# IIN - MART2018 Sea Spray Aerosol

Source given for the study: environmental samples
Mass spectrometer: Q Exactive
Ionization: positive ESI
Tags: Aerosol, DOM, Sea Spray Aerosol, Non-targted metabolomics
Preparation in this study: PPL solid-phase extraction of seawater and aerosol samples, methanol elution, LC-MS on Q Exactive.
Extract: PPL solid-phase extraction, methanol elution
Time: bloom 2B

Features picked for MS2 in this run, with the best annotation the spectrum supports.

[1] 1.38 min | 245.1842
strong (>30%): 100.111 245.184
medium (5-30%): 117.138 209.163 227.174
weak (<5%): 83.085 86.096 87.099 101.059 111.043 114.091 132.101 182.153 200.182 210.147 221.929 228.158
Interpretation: Main product ions: 228.158 C12H22NO3+, 227.174 C12H23N2O2+, 209.163 C12H21N2O+, 117.138 C6H17N2+, 100.111 C6H14N+, 83.085 C6H11+. C12H25N2O3+; most likely C12H24N2O3 as [M+H]+. No structure assigned.
Chance of each structure for C12H24N2O3 [M+H]+: 6-(6-aminohexylamino)-6-oxohexanoic acid, NCCCCCCNC(=O)CCCCC(=O)O (in silico) (22%); other (78%)

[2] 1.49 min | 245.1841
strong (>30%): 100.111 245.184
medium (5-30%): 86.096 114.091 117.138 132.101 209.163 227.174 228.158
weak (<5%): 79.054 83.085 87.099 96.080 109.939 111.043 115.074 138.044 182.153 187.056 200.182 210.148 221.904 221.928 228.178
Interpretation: Peaks explained: 228.158 C12H22NO3+, 209.163 C12H21N2O+, 114.091 C6H12NO+, 100.111 C6H14N+. C12H25N2O3+; most likely C12H24N2O3 as [M+H]+. No structure assigned.
Chance of each structure for C12H24N2O3 [M+H]+: 6-(6-aminohexylamino)-6-oxohexanoic acid, NCCCCCCNC(=O)CCCCC(=O)O (in silico) (9%); N-(6-aminohexanoyl)-6-aminohexanoic acid, NCCCCCC(=O)NCCCCCC(=O)O (4%); other (87%)

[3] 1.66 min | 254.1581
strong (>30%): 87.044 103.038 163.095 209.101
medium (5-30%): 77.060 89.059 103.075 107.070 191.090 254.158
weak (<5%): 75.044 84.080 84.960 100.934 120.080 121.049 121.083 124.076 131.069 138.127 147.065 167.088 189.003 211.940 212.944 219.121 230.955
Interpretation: C10H24NO6+; most likely C10H20O6 as [M+NH4]+. No structure assigned.
Chance of each structure for C10H20O6 [M+NH4]+: ethyl 2-[2-[2-(2-hydroxyethoxy)ethoxy]ethoxy]acetate, CCOC(=O)COCCOCCOCCO (23%); other (77%)

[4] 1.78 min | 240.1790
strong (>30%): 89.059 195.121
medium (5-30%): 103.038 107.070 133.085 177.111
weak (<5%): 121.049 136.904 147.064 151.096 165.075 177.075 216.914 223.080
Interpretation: Fragments: 195.121 C8H19O5+, 177.111 C8H17O4+, 103.038 C4H7O3+, 89.059 C4H9O2+. C10H26NO5+; most likely C10H22O5 as [M+NH4]+. No structure assigned. Likely class: Organooxygen compounds.
Chance of each structure for C10H22O5 [M+NH4]+: 3,6,9,12-Tetraoxatetradecan-1-ol, CCOCCOCCOCCOCCO (38%); other (62%)

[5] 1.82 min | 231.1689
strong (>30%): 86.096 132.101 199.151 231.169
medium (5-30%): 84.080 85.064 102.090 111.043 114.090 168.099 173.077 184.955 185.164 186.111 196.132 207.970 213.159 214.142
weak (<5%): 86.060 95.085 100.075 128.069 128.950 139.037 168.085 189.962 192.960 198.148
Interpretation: Assigned ions: 214.142 C11H20NO3+, 185.164 C10H21N2O+, 132.101 C6H14NO2+, 86.096 C5H12N+. C11H23N2O3+; most likely C11H22N2O3 as [M+H]+. No structure assigned. Likely class: Carboxylic acids and derivatives.

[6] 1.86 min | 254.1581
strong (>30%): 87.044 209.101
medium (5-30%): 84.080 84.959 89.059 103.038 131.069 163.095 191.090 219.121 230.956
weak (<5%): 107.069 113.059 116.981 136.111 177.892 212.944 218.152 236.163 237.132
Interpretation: Peaks explained: 209.101 C8H17O6+, 163.095 C7H15O4+, 87.044 C4H7O2+. C10H24NO6+; most likely C10H20O6 as [M+NH4]+. No structure assigned.
Chance of each structure for C10H20O6 [M+NH4]+: ethyl 2-[2-[2-(2-hydroxyethoxy)ethoxy]ethoxy]acetate, CCOC(=O)COCCOCCOCCO (23%); other (77%)

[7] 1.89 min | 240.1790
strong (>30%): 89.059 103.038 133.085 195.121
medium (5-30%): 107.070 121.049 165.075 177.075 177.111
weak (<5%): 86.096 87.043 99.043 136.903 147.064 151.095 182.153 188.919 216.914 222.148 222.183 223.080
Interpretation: Assigned ions: 195.121 C8H19O5+, 103.038 C4H7O3+. C10H26NO5+; most likely C10H22O5 as [M+NH4]+. No structure assigned. Likely class: Organooxygen compounds.
Chance of each structure for C10H22O5 [M+NH4]+: 3,6,9,12-Tetraoxatetradecan-1-ol, CCOCCOCCOCCOCCO (37%); other (63%)

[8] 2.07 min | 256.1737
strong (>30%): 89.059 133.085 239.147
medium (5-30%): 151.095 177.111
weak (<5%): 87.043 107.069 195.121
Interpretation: C10H22O6, seen as [M+NH4]+; assigned to pentaethylene glycol, OCCOCCOCCOCCOCCO. Likely class: Organooxygen compounds.
Chance of each structure for C10H22O6 [M+NH4]+: pentaethylene glycol, OCCOCCOCCOCCOCCO (91%); other (9%)

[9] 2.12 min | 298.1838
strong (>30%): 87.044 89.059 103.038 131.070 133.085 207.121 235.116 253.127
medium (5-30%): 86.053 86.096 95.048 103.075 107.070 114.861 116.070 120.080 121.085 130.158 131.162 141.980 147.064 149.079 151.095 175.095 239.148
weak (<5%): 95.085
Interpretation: Main product ions: 253.127 C10H21O7+, 103.038 C4H7O3+. C12H28NO7+; most likely C12H24O7 as [M+NH4]+. No structure assigned. Likely class: Carboxylic acids and derivatives.
Chance of each structure for C12H24O7 [M+NH4]+: CCOC(=O)COCCOCCOCCOCCO (48%); other (52%)

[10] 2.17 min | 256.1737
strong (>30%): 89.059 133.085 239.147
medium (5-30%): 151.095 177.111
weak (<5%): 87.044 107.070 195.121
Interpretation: Peaks explained: 239.147 C10H23O6+, 195.121 C8H19O5+, 177.111 C8H17O4+, 151.095 C6H15O4+, 133.085 C6H13O3+, 89.059 C4H9O2+. C10H22O6, seen as [M+NH4]+; assigned to pentaethylene glycol, OCCOCCOCCOCCOCCO. Likely class: Organooxygen compounds.
Chance of each structure for C10H22O6 [M+NH4]+: pentaethylene glycol, OCCOCCOCCOCCOCCO (91%); other (9%)

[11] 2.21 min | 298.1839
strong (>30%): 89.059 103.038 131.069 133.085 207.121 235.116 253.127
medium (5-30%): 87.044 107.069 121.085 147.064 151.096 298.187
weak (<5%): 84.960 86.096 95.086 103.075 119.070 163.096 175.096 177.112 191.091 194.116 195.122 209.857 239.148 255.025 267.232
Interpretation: Peaks explained: 253.127 C10H21O7+, 235.116 C10H19O6+, 207.121 C9H19O5+, 133.085 C6H13O3+, 103.038 C4H7O3+, 89.059 C4H9O2+. C12H28NO7+; most likely C12H24O7 as [M+NH4]+. No structure assigned. Likely class: Carboxylic acids and derivatives.
Chance of each structure for C12H24O7 [M+NH4]+: CCOC(=O)COCCOCCOCCOCCO (48%); other (52%)

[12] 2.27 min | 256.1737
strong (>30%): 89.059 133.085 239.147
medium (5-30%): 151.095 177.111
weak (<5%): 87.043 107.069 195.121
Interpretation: Main product ions: 239.147 C10H23O6+, 89.059 C4H9O2+. C10H22O6, seen as [M+NH4]+; assigned to pentaethylene glycol, OCCOCCOCCOCCOCCO. Likely class: Organooxygen compounds.
Chance of each structure for C10H22O6 [M+NH4]+: pentaethylene glycol, OCCOCCOCCOCCOCCO (91%); other (9%)

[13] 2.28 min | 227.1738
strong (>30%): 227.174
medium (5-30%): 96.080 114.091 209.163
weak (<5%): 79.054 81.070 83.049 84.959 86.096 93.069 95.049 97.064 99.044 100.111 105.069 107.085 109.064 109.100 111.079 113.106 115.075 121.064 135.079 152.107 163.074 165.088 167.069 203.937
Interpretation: Fragment formulas: 209.163 C12H21N2O+, 114.091 C6H12NO+, 113.106 C6H13N2+, 96.080 C6H10N+. Composition C12H23N2O2+; not identified further.

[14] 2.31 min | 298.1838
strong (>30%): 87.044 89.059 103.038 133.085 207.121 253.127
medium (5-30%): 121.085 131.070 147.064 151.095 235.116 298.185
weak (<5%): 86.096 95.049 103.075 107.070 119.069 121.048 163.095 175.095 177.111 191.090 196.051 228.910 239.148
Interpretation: Assigned ions: 253.127 C10H21O7+, 207.121 C9H19O5+, 133.085 C6H13O3+, 103.038 C4H7O3+, 89.059 C4H9O2+, 87.044 C4H7O2+. C12H28NO7+; most likely C12H24O7 as [M+NH4]+. No structure assigned. Likely class: Carboxylic acids and derivatives.
Chance of each structure for C12H24O7 [M+NH4]+: CCOC(=O)COCCOCCOCCOCCO (48%); other (52%)

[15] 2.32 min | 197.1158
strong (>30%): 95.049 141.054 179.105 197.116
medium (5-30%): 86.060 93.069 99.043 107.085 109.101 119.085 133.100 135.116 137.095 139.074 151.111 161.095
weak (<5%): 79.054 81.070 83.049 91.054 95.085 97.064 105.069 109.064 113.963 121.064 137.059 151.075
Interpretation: Main product ions: 141.054 C7H9O3+, 95.049 C6H7O+. C11H17O3+; most likely C11H16O3 as [M+H]+. No structure assigned.
Chance of each structure for C11H16O3 [M+H]+: Loliolide, CC1(C)CC(O)CC2(C)OC(=O)C=C12 (11%); other (89%)

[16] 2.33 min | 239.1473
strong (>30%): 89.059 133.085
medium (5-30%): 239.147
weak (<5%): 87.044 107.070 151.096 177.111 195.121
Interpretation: Fragment formulas: 177.111 C8H17O4+, 133.085 C6H13O3+, 89.059 C4H9O2+. Composition C10H23O6+; not identified further. Likely class: Organooxygen compounds. May be an in-source fragment.

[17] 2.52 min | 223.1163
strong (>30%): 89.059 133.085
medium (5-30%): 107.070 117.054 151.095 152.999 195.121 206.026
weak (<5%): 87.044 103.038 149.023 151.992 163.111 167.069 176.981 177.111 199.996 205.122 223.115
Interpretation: Peaks explained: 195.121 C8H19O5+, 151.095 C6H15O4+, 133.085 C6H13O3+, 117.054 C5H9O3+, 107.070 C4H11O3+, 89.059 C4H9O2+. Composition C9H19O6+; not identified further.

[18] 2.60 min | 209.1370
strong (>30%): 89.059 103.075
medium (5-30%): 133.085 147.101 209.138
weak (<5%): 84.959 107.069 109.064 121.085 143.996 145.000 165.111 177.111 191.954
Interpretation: Fragment formulas: 103.075 C5H11O2+, 89.059 C4H9O2+. Composition C9H21O5+; not identified further. Likely class: Organooxygen compounds.

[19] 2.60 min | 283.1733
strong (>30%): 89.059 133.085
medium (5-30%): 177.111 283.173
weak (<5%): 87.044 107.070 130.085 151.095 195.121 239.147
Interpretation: Neutral losses: C4H8O2 (C4H8O2) to 195.121. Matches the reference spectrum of Hexaethylene glycol. Formula C12H26O7, ion [M+H]+, structure O(CCOCCOCCO)CCOCCOCCO. Compound class: Organic oxygen compounds > Organooxygen compounds.

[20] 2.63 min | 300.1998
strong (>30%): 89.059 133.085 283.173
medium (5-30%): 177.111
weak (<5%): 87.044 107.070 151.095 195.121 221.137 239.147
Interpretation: Peaks explained: 133.085 C6H13O3+, 89.059 C4H9O2+. C12H26O7, seen as [M+NH4]+; assigned to Hexaethylene glycol, OCCOCCOCCOCCOCCOCCO. Likely class: Organooxygen compounds.
Chance of each structure for C12H26O7 [M+NH4]+: Hexaethylene glycol, OCCOCCOCCOCCOCCOCCO (95%); other (5%)

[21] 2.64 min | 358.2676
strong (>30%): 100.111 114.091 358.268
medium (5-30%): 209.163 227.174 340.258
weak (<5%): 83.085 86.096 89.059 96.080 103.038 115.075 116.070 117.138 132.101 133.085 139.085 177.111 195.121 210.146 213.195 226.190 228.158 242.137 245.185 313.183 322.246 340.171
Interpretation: Peaks explained: 340.258 C18H34N3O3+, 322.246 C18H32N3O2+, 227.174 C12H23N2O2+, 209.163 C12H21N2O+, 114.091 C6H12NO+, 100.111 C6H14N+. C18H36N3O4+; most likely C18H35N3O4 as [M+H]+. No structure assigned.
Chance of each structure for C18H35N3O4 [M+H]+: 6-[6-(6-aminohexanoylamino)hexanoylamino]hexanoic acid, NCCCCCC(=O)NCCCCCC(=O)NCCCCCC(=O)O (26%); other (74%)

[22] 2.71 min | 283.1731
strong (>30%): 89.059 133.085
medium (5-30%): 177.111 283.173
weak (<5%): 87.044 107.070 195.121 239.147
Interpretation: Main product ions: 133.085 C6H13O3+, 89.059 C4H9O2+. Putatively Hexaethylene glycol (C12H26O7, [M+H]+): OCCOCCOCCOCCOCCOCCO. Belongs to Organooxygen compounds.
